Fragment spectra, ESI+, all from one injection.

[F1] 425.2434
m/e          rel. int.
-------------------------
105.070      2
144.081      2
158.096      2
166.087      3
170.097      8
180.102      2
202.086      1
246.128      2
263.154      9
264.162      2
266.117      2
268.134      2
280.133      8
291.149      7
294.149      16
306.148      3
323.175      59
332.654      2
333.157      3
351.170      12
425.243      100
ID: Main product ions: 351.170 C21H23N2O3+, 323.175 C20H23N2O2+, 294.149 C19H20NO2+, 263.154 C18H19N2+. Ion C25H33N2O4+, likely [M+H]+ of C25H32N2O4; structure open. Estimated probability 0.81. Retention 6.1 min.

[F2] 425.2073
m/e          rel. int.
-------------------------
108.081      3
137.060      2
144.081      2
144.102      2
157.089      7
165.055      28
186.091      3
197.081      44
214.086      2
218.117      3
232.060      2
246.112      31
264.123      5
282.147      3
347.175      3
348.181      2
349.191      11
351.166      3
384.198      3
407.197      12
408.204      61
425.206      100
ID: Ion C24H29N2O5+, likely [M+H]+ of C24H28N2O5; structure open. Estimated probability 0.89. Retention 5.7 min.
Candidates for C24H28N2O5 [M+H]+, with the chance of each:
0.35 Alstiphyllanine A, CC=C1C[N+]2([O-])C3CC1C1(C(=O)OC)C(OC(C)=O)C4(CC12)c1ccccc1N(C)C34
0.03 CC=C1C[N+]2([O-])C3CC1C(COC(C)=O)(C(=O)OC)C2Cc1c3n(C)c2ccccc12 (in silico)
0.62 other

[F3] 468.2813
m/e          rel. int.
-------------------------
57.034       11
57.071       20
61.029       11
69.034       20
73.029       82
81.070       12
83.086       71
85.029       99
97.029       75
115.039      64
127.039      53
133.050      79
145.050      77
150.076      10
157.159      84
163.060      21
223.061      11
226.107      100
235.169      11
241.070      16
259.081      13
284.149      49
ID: Composition C21H42NO10+; not identified further. Estimated probability 0.99. Retention 5.7 min.

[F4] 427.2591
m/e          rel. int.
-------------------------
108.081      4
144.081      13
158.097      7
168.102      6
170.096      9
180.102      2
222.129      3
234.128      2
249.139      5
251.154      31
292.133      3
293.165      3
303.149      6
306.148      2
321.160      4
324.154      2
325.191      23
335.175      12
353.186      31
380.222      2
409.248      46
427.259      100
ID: Ion C25H35N2O4+, likely [M+H]+ of C25H34N2O4; structure open. Likely class: Corynanthean-type alkaloids. Estimated probability 0.99. Retention 6.0 min.

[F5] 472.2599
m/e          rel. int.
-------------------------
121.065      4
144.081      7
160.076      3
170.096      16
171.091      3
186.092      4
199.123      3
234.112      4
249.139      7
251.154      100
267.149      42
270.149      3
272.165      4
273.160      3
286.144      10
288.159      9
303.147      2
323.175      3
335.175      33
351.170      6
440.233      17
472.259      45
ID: Assigned ions: 267.149 C17H19N2O+, 251.154 C17H19N2+. Composition C29H34N3O3+; not identified further. Estimated probability 0.94. Retention 6.0 min.

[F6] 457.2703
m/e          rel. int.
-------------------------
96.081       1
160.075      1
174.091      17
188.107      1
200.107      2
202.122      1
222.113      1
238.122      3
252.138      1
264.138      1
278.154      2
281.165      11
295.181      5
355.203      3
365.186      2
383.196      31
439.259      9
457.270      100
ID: Composition C26H37N2O5+; not identified further. Estimated probability 0.99. Retention 5.6 min.

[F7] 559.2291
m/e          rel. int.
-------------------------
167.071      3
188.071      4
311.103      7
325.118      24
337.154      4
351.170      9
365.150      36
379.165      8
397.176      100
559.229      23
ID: Ion C28H35N2O10+, likely [M+H]+ of C28H34N2O10; structure open. Estimated probability 0.77. Retention 5.8 min.

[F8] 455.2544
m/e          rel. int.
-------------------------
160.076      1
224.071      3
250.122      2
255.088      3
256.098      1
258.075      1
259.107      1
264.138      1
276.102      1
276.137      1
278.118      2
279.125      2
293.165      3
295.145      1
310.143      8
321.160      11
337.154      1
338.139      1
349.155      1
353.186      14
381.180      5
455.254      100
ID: Ion C26H35N2O5+, likely [M+H]+ of C26H34N2O5; structure open. Estimated probability 0.94. Retention 5.9 min.

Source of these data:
Organism: Hedera canariensis
MS platform: Orbitrap Fusion
This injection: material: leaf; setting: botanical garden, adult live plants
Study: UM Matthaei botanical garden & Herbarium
